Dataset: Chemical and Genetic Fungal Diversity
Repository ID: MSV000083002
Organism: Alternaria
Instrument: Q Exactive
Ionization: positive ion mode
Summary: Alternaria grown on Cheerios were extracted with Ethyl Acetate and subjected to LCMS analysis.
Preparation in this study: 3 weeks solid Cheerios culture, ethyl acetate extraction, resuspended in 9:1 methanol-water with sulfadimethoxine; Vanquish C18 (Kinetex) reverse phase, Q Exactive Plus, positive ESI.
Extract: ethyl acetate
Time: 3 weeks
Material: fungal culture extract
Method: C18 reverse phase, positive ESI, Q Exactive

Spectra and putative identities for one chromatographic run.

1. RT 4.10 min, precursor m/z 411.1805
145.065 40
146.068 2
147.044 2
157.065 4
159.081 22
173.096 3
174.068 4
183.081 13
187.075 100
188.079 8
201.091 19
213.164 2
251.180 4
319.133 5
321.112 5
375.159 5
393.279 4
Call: Best ion formula, uncertain: C24H27O6+. Estimated probability 0.83.
Assigned peaks: 145.065: C10H9O+; 157.065: C11H9O+; 159.081: C11H11O+; 183.081: C13H11O+; 187.075: C12H11O2+; 201.091: C13H13O2+; 319.133: C21H19O3+ (loss of C3H8O3); 321.112: C20H17O4+ (loss of C4H10O2); 375.159: C24H23O4+ (loss of 2 H2O)

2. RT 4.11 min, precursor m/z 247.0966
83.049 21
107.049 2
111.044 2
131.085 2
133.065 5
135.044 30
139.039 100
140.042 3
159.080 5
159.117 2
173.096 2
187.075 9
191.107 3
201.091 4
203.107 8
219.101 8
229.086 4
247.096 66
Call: Ion formula C14H15O4+; adduct and structure open. Estimated probability 1.00.
Assigned peaks: 83.049: C5H7O+; 133.065: C9H9O+; 135.044: C8H7O2+; 139.039: C7H7O3+; 159.080: C11H11O+ (loss of C3H4O3); 187.075: C12H11O2+ (loss of C2H4O2); 203.107: C13H15O2+ (loss of CO2); 219.101: C13H15O3+ (loss of CO); 229.086: C14H13O3+ (loss of H2O); 247.096: C14H15O4+ (precursor)
Chance of each structure: COc1cc(-c2c(C)cccc2O)oc(=O)c1C as [M+H]+ (in silico) (0.07); Infectopyrone, COc1cc(C(C)=CC(C)=CC(=O)O)oc(=O)c1C as [M+H-H2O]+ (0.06); COc1cc(=O)oc(C=CC=CC=CC=O)c1C as [M+H]+ (in silico) (0.03); other (0.84)

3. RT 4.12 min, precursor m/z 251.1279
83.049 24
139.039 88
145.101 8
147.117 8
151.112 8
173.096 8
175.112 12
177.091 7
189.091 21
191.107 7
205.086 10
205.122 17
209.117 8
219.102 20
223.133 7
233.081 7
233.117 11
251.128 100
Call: Ion formula C14H19O4+; adduct and structure open. Estimated probability 1.00.
Assigned peaks: 83.049: C5H7O+; 139.039: C7H7O3+; 145.101: C11H13+; 147.117: C11H15+; 151.112: C10H15O+; 173.096: C12H13O+ (loss of C2H6O3); 175.112: C12H15O+ (loss of C2H4O3); 177.091: C11H13O2+ (loss of C3H6O2); 189.091: C12H13O2+ (loss of C2H6O2); 191.107: C12H15O2+ (loss of C2H4O2); 205.086: C12H13O3+ (loss of C2H6O); 205.122: C13H17O2+ (loss of CH2O2); 209.117: C12H17O3+ (loss of C2H2O); 219.102: C13H15O3+ (loss of CH4O); 223.133: C13H19O3+ (loss of CO); 233.117: C14H17O3+ (loss of H2O); 251.128: C14H19O4+ (precursor)

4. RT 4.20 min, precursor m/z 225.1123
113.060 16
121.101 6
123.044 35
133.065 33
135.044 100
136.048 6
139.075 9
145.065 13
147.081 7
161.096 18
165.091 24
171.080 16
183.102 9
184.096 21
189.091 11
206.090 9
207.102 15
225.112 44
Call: Likely formula C12H16O4 ([M+H]+, ion C12H17O4+). Estimated probability 0.96.
Assigned peaks: 113.060: C6H9O2+; 121.101: C9H13+; 123.044: C7H7O2+; 133.065: C9H9O+ (loss of C3H8O3); 135.044: C8H7O2+ (loss of C4H10O2); 139.075: C8H11O2+ (loss of C4H6O2); 145.065: C10H9O+ (loss of C2H8O3); 147.081: C10H11O+ (loss of C2H6O3); 161.096: C11H13O+ (loss of CH2O2 + H2O); 165.091: C10H13O2+ (loss of C2H4O2); 171.080: C12H11O+ (loss of 3 H2O); 183.102: C10H15O3+ (loss of C2H2O); 189.091: C12H13O2+ (loss of 2 H2O); 207.102: C12H15O3+ (loss of H2O); 225.112: C12H17O4+ (precursor)
Chance of each structure for C12H16O4 [M+H]+: 1-(1,3-Dihydro-4-hydroxy-1-isobenzofuran, CC(O)C(O)CC1OCc2c(O)cccc21 (0.06); Vaccinol L, CC(O)C(O)CCc1cccc(O)c1C=O (0.05); other (0.89)

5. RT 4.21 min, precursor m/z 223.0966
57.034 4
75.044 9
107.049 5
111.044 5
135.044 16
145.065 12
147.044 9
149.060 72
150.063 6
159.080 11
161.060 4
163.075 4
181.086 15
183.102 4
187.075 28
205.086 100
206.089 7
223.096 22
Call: Ion formula C12H15O4+; adduct and structure open. Estimated probability 1.00.
Assigned peaks: 75.044: C3H7O2+; 107.049: C7H7O+; 111.044: C6H7O2+; 135.044: C8H7O2+ (loss of C4H8O2); 145.065: C10H9O+ (loss of C2H6O3); 147.044: C9H7O2+ (loss of C3H8O2); 149.060: C9H9O2+ (loss of C3H6O2); 159.080: C11H11O+ (loss of CH2O2 + H2O); 163.075: C10H11O2+ (loss of C2H4O2); 181.086: C10H13O3+ (loss of C2H2O); 187.075: C12H11O2+ (loss of 2 H2O); 205.086: C12H13O3+ (loss of H2O); 223.096: C12H15O4+ (precursor)

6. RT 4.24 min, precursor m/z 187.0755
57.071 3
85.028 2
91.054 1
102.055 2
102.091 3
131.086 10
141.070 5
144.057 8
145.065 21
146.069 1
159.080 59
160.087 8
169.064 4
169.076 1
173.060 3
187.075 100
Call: Ion formula C12H11O2+; adduct and structure open. Estimated probability 1.00.
Assigned peaks: 131.086: C10H11+ (loss of C2O2); 141.070: C11H9+ (loss of CH2O2); 144.057: C10H8O+•; 145.065: C10H9O+ (loss of C2H2O); 159.080: C11H11O+ (loss of CO); 169.064: C12H9O+ (loss of H2O); 173.060: C11H9O2+ (loss of CH2); 187.075: C12H11O2+ (precursor)

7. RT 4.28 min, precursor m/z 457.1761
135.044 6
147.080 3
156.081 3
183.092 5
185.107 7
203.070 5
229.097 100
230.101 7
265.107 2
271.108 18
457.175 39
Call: Unknown.

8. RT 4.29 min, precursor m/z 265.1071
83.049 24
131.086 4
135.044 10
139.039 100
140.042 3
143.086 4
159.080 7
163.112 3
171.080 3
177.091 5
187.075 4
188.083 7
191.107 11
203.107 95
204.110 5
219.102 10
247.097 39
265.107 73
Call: Ion formula C14H17O5+; adduct and structure open. Estimated probability 1.00.
Assigned peaks: 83.049: C5H7O+; 131.086: C10H11+; 135.044: C8H7O2+; 139.039: C7H7O3+; 159.080: C11H11O+; 177.091: C11H13O2+ (loss of C3H4O3); 191.107: C12H15O2+ (loss of C2H2O3); 203.107: C13H15O2+ (loss of CH2O3); 219.102: C13H15O3+ (loss of CH2O2); 247.097: C14H15O4+ (loss of H2O); 265.107: C14H17O5+ (precursor)

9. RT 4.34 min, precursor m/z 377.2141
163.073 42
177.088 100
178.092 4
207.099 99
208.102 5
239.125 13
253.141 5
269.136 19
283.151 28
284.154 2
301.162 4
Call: C14H28N6O6, [M+H]+, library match (level 2). SMILES COCN(CO)c1nc(N(COC)COC)nc(N(COC)COC)n1.
Assigned peaks: 163.073: C6H7N6+; 177.088: C7H9N6+; 207.099: C8H11N6O+; 283.151: C11H19N6O3+ (loss of C3H10O3); 301.162: C11H21N6O4+ (loss of C3H8O2)

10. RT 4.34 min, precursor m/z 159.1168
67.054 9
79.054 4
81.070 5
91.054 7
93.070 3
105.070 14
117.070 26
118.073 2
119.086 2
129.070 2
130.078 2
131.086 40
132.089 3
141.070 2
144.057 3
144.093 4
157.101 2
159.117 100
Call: Ion formula C12H15+; adduct and structure open. Possibly formed in the source. Estimated probability 1.00.
Assigned peaks: 67.054: C5H7+ (loss of C7H8); 79.054: C6H7+ (loss of C6H8); 81.070: C6H9+ (loss of C6H6); 91.054: C7H7+ (loss of C5H8); 93.070: C7H9+ (loss of C5H6); 105.070: C8H9+ (loss of C4H6); 117.070: C9H9+ (loss of C3H6); 129.070: C10H9+ (loss of C2H6); 131.086: C10H11+ (loss of C2H4); 144.093: C11H12+•; 159.117: C12H15+ (precursor)

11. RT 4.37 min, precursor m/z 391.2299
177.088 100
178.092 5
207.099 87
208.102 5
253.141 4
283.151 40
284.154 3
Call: Level 2: Hexa(methoxymethyl)melamine | C15H30N6O6 | [M+H]+ | COCN(COC)c1nc(N(COC)COC)nc(N(COC)COC)n1. Belongs to Organic nitrogen compounds > Organonitrogen compounds.
Assigned peaks: 177.088: C7H9N6+; 207.099: C8H11N6O+

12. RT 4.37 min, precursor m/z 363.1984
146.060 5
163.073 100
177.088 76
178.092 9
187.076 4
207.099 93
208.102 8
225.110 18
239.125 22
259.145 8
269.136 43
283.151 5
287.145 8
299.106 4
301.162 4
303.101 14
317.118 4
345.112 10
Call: Likely formula C13H26N6O6 ([M+H]+, ion C13H27N6O6+). Likely class: Organonitrogen compounds. Estimated probability 0.92.
Assigned peaks: 146.060: C9H8NO+; 163.073: C6H7N6+; 177.088: C7H9N6+; 269.136: C10H17N6O3+ (loss of C3H10O3); 283.151: C11H19N6O3+ (loss of C2H8O3); 287.145: C10H19N6O4+ (loss of C3H8O2); 301.162: C11H21N6O4+ (loss of C2H6O2)
Chance of each structure for C13H26N6O6 [M+H]+: COCN(CO)c1nc(N(CO)COC)nc(N(COC)COC)n1 (0.46); COCN(COC)c1nc(N(CO)CO)nc(N(COC)COC)n1 (0.23); other (0.31)

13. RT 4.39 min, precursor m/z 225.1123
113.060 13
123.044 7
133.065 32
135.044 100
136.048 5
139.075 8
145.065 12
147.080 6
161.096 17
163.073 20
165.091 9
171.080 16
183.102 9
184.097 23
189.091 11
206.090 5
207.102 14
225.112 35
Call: Ion formula C12H17O4+; adduct and structure open. Estimated probability 1.00.
Assigned peaks: 113.060: C6H9O2+; 123.044: C7H7O2+; 133.065: C9H9O+ (loss of C3H8O3); 135.044: C8H7O2+ (loss of C4H10O2); 139.075: C8H11O2+ (loss of C4H6O2); 145.065: C10H9O+ (loss of C2H8O3); 147.080: C10H11O+ (loss of C2H6O3); 161.096: C11H13O+ (loss of CH2O2 + H2O); 165.091: C10H13O2+ (loss of C2H4O2); 171.080: C12H11O+ (loss of 3 H2O); 183.102: C10H15O3+ (loss of C2H2O); 189.091: C12H13O2+ (loss of 2 H2O); 207.102: C12H15O3+ (loss of H2O); 225.112: C12H17O4+ (precursor)

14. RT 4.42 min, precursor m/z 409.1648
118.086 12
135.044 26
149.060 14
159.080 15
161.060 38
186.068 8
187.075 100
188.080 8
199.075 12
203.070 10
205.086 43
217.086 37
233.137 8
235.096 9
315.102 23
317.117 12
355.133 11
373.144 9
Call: Best ion formula, uncertain: C24H25O6+. Estimated probability 0.81.
Assigned peaks: 135.044: C8H7O2+; 149.060: C9H9O2+; 159.080: C11H11O+; 161.060: C10H9O2+; 187.075: C12H11O2+; 199.075: C13H11O2+; 203.070: C12H11O3+; 205.086: C12H13O3+; 217.086: C13H13O3+; 235.096: C13H15O4+; 315.102: C21H15O3+ (loss of C3H10O3); 317.117: C21H17O3+ (loss of C3H8O3); 355.133: C24H19O3+ (loss of 3 H2O); 373.144: C24H21O4+ (loss of 2 H2O)

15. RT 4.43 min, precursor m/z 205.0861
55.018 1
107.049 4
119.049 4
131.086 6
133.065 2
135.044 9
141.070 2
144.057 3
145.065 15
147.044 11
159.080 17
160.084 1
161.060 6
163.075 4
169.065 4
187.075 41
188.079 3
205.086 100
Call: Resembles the [M+H-H2O]+ spectrum of 8-hydroxy-3-(4-oxopentyl)-3,4-dihydroisochromen-1-one (CC(=O)CCCC1Cc2cccc(O)c2C(=O)O1, m/z 231.1016); the precursor differs by -C2H2. Ion formula C12H13O3+. Treat the relationship as a lead only.
Assigned peaks: 55.018: C3H3O+; 107.049: C7H7O+ (loss of C5H6O2); 119.049: C8H7O+ (loss of C4H6O2); 131.086: C10H11+ (loss of C2H2O3); 133.065: C9H9O+ (loss of C3H4O2); 135.044: C8H7O2+ (loss of C4H6O); 141.070: C11H9+ (loss of CH2O2 + H2O); 145.065: C10H9O+ (loss of C2H4O2); 147.044: C9H7O2+ (loss of C3H6O); 159.080: C11H11O+ (loss of CH2O2); 161.060: C10H9O2+ (loss of C2H4O); 163.075: C10H11O2+ (loss of C2H2O); 169.065: C12H9O+ (loss of 2 H2O); 187.075: C12H11O2+ (loss of H2O); 205.086: C12H13O3+ (precursor)

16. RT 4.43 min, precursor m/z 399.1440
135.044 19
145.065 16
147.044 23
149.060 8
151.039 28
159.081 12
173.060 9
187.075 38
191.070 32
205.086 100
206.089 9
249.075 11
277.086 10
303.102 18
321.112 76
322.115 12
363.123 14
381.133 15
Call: Likely formula C22H22O7 ([M+H]+, ion C22H23O7+). Estimated probability 0.73.
Assigned peaks: 135.044: C8H7O2+; 145.065: C10H9O+; 147.044: C9H7O2+; 149.060: C9H9O2+; 151.039: C8H7O3+; 159.081: C11H11O+; 173.060: C11H9O2+; 187.075: C12H11O2+; 191.070: C11H11O3+; 205.086: C12H13O3+; 277.086: C18H13O3+; 303.102: C20H15O3+ (loss of C2H8O4); 321.112: C20H17O4+ (loss of C2H6O3); 363.123: C22H19O5+ (loss of 2 H2O); 381.133: C22H21O6+ (loss of H2O)

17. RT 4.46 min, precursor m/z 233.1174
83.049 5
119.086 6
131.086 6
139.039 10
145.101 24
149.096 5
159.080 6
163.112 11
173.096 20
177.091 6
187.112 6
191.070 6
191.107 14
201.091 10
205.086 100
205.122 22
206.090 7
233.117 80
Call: Ion formula C14H17O3+; adduct and structure open. Estimated probability 1.00.
Assigned peaks: 83.049: C5H7O+; 119.086: C9H11+; 131.086: C10H11+; 139.039: C7H7O3+ (loss of C7H10); 145.101: C11H13+ (loss of C3H4O3); 149.096: C10H13O+ (loss of C4H4O2); 159.080: C11H11O+ (loss of C3H6O2); 163.112: C11H15O+ (loss of C3H2O2); 173.096: C12H13O+ (loss of C2H4O2); 177.091: C11H13O2+ (loss of C3H4O); 187.112: C13H15O+ (loss of CH2O2); 191.070: C11H11O3+ (loss of C3H6); 191.107: C12H15O2+ (loss of C2H2O); 201.091: C13H13O2+ (loss of CH4O); 205.086: C12H13O3+ (loss of C2H4); 205.122: C13H17O2+ (loss of CO); 233.117: C14H17O3+ (precursor)

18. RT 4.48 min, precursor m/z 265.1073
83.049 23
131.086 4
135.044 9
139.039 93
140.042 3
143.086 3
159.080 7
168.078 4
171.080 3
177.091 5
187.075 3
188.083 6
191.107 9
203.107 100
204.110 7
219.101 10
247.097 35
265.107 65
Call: Ion formula C14H17O5+; adduct and structure open. Estimated probability 1.00.
Assigned peaks: 83.049: C5H7O+; 135.044: C8H7O2+; 139.039: C7H7O3+; 159.080: C11H11O+; 177.091: C11H13O2+ (loss of C3H4O3); 191.107: C12H15O2+ (loss of C2H2O3); 203.107: C13H15O2+ (loss of CH2O3); 219.101: C13H15O3+ (loss of CH2O2); 247.097: C14H15O4+ (loss of H2O); 265.107: C14H17O5+ (precursor)

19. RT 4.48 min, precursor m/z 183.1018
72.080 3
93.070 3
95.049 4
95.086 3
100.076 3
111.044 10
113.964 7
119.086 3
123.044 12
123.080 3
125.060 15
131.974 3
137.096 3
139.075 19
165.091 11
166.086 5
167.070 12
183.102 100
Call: Likely formula C10H14O3 ([M+H]+, ion C10H15O3+). Estimated probability 0.87.
Assigned peaks: 93.070: C7H9+ (loss of C3H6O3); 95.049: C6H7O+ (loss of C4H8O2); 95.086: C7H11+ (loss of C3H4O3); 111.044: C6H7O2+ (loss of C4H8O); 119.086: C9H11+ (loss of CH2O2 + H2O); 123.044: C7H7O2+ (loss of C3H8O); 123.080: C8H11O+ (loss of C2H4O2); 125.060: C7H9O2+ (loss of C3H6O); 137.096: C9H13O+ (loss of CH2O2); 139.075: C8H11O2+ (loss of C2H4O); 165.091: C10H13O2+ (loss of H2O); 167.070: C9H11O3+ (loss of CH4); 183.102: C10H15O3+ (precursor)

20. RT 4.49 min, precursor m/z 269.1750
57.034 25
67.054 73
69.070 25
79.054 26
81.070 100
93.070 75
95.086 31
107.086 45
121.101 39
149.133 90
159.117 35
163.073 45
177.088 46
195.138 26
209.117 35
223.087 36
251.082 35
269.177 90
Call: No annotation.

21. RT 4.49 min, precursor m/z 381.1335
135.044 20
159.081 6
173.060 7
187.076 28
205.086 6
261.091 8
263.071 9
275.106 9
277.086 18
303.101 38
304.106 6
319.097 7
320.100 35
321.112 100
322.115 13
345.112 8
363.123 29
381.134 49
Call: Ion formula C22H21O6+; adduct and structure open. Estimated probability 0.98.
Assigned peaks: 135.044: C8H7O2+; 159.081: C11H11O+; 173.060: C11H9O2+; 187.076: C12H11O2+; 205.086: C12H13O3+; 261.091: C18H13O2+; 263.071: C17H11O3+; 275.106: C19H15O2+; 277.086: C18H13O3+; 303.101: C20H15O3+ (loss of C2H6O3); 319.097: C20H15O4+ (loss of C2H6O2); 321.112: C20H17O4+ (loss of C2H4O2); 345.112: C22H17O4+ (loss of 2 H2O); 363.123: C22H19O5+ (loss of H2O); 381.134: C22H21O6+ (precursor)

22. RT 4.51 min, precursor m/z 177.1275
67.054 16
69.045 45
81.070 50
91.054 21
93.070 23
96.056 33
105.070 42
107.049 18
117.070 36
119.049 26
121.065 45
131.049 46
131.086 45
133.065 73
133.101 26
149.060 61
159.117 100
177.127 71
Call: Ion formula C12H17O+; adduct and structure open. Estimated probability 1.00.
Assigned peaks: 67.054: C5H7+; 81.070: C6H9+ (loss of C6H8O); 91.054: C7H7+ (loss of C5H10O); 93.070: C7H9+ (loss of C5H8O); 105.070: C8H9+ (loss of C4H8O); 107.049: C7H7O+ (loss of C5H10); 117.070: C9H9+ (loss of C3H8O); 119.049: C8H7O+ (loss of C4H10); 121.065: C8H9O+ (loss of C4H8); 131.086: C10H11+ (loss of C2H6O); 133.065: C9H9O+ (loss of C3H8); 133.101: C10H13+ (loss of C2H4O); 159.117: C12H15+ (loss of H2O); 177.127: C12H17O+ (precursor)

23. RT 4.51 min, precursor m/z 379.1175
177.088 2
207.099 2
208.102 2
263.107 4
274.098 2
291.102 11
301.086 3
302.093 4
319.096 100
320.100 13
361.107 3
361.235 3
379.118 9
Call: Ion formula C22H19O6+; adduct and structure open. Estimated probability 1.00.
Assigned peaks: 291.102: C19H15O3+ (loss of C3H4O3); 319.096: C20H15O4+ (loss of C2H4O2); 379.118: C22H19O6+ (precursor)

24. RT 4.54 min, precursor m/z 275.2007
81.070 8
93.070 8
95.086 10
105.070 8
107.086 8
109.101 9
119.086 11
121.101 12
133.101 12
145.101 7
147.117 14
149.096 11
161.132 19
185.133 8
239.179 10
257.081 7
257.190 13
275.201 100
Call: Ion formula C18H27O2+; adduct and structure open. Likely class: Fatty Acyls. Estimated probability 1.00.
Assigned peaks: 81.070: C6H9+; 93.070: C7H9+; 95.086: C7H11+; 105.070: C8H9+; 107.086: C8H11+; 109.101: C8H13+; 119.086: C9H11+; 121.101: C9H13+; 133.101: C10H13+; 145.101: C11H13+; 147.117: C11H15+; 149.096: C10H13O+; 161.132: C12H17+; 185.133: C14H17+ (loss of C4H10O2); 239.179: C18H23+ (loss of 2 H2O); 257.190: C18H25O+ (loss of H2O); 275.201: C18H27O2+ (precursor)

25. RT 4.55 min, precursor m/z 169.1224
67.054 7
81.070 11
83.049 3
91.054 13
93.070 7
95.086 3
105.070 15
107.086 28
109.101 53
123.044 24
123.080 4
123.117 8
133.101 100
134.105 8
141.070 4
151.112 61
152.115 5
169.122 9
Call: Ion formula C10H17O2+; adduct and structure open. Likely class: Lactones. Estimated probability 1.00.
Assigned peaks: 67.054: C5H7+; 81.070: C6H9+ (loss of C4H8O2); 91.054: C7H7+ (loss of C3H10O2); 93.070: C7H9+ (loss of C3H8O2); 105.070: C8H9+ (loss of C2H8O2); 107.086: C8H11+ (loss of C2H6O2); 109.101: C8H13+ (loss of C2H4O2); 123.117: C9H15+ (loss of CH2O2); 133.101: C10H13+ (loss of 2 H2O); 151.112: C10H15O+ (loss of H2O); 169.122: C10H17O2+ (precursor)

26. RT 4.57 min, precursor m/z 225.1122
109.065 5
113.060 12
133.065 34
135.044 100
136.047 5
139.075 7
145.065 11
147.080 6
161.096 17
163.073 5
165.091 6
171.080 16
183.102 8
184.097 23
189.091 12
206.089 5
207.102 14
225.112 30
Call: Ion formula C12H17O4+; adduct and structure open. Estimated probability 1.00.
Assigned peaks: 109.065: C7H9O+; 113.060: C6H9O2+; 133.065: C9H9O+ (loss of C3H8O3); 135.044: C8H7O2+ (loss of C4H10O2); 139.075: C8H11O2+ (loss of C4H6O2); 145.065: C10H9O+ (loss of C2H8O3); 147.080: C10H11O+ (loss of C2H6O3); 161.096: C11H13O+ (loss of CH2O2 + H2O); 165.091: C10H13O2+ (loss of C2H4O2); 171.080: C12H11O+ (loss of 3 H2O); 183.102: C10H15O3+ (loss of C2H2O); 189.091: C12H13O2+ (loss of 2 H2O); 207.102: C12H15O3+ (loss of H2O); 225.112: C12H17O4+ (precursor)

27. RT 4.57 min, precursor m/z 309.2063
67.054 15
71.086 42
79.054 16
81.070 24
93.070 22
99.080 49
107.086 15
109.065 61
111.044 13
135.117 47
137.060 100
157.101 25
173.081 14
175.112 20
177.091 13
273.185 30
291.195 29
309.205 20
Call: Ion formula C18H29O4+; adduct and structure open. Estimated probability 1.00.
Assigned peaks: 67.054: C5H7+; 71.086: C5H11+; 79.054: C6H7+; 81.070: C6H9+; 93.070: C7H9+; 99.080: C6H11O+; 107.086: C8H11+; 109.065: C7H9O+; 111.044: C6H7O2+; 135.117: C10H15+; 137.060: C8H9O2+; 157.101: C12H13+; 173.081: C8H13O4+; 175.112: C12H15O+; 177.091: C11H13O2+; 273.185: C18H25O2+ (loss of 2 H2O); 291.195: C18H27O3+ (loss of H2O); 309.205: C18H29O4+ (precursor)

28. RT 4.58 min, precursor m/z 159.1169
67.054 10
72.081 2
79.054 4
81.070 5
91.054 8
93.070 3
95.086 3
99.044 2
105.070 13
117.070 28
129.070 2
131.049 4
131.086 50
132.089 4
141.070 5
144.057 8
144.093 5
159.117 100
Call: Ion formula C12H15+; adduct and structure open. Estimated probability 1.00.
Assigned peaks: 67.054: C5H7+ (loss of C7H8); 79.054: C6H7+ (loss of C6H8); 81.070: C6H9+ (loss of C6H6); 91.054: C7H7+ (loss of C5H8); 93.070: C7H9+ (loss of C5H6); 95.086: C7H11+ (loss of C5H4); 105.070: C8H9+ (loss of C4H6); 117.070: C9H9+ (loss of C3H6); 129.070: C10H9+ (loss of C2H6); 131.086: C10H11+ (loss of C2H4); 144.093: C11H12+•; 159.117: C12H15+ (precursor)

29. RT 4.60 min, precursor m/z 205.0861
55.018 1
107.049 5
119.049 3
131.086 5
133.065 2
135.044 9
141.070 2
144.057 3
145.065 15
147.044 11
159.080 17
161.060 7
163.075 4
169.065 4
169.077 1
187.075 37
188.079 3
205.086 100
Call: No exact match. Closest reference: 8-hydroxy-3-(4-oxopentyl)-3,4-dihydroisochromen-1-one, CC(=O)CCCC1Cc2cccc(O)c2C(=O)O1 ([M+H-H2O]+ 231.1016), shifted by -26.0157 (-C2H2). That gives C12H13O3+. The formula is firmer than the structure.
Assigned peaks: 55.018: C3H3O+; 107.049: C7H7O+ (loss of C5H6O2); 119.049: C8H7O+ (loss of C4H6O2); 131.086: C10H11+ (loss of C2H2O3); 133.065: C9H9O+ (loss of C3H4O2); 135.044: C8H7O2+ (loss of C4H6O); 141.070: C11H9+ (loss of CH2O2 + H2O); 145.065: C10H9O+ (loss of C2H4O2); 147.044: C9H7O2+ (loss of C3H6O); 159.080: C11H11O+ (loss of CH2O2); 161.060: C10H9O2+ (loss of C2H4O); 163.075: C10H11O2+ (loss of C2H2O); 169.065: C12H9O+ (loss of 2 H2O); 187.075: C12H11O2+ (loss of H2O); 205.086: C12H13O3+ (precursor)
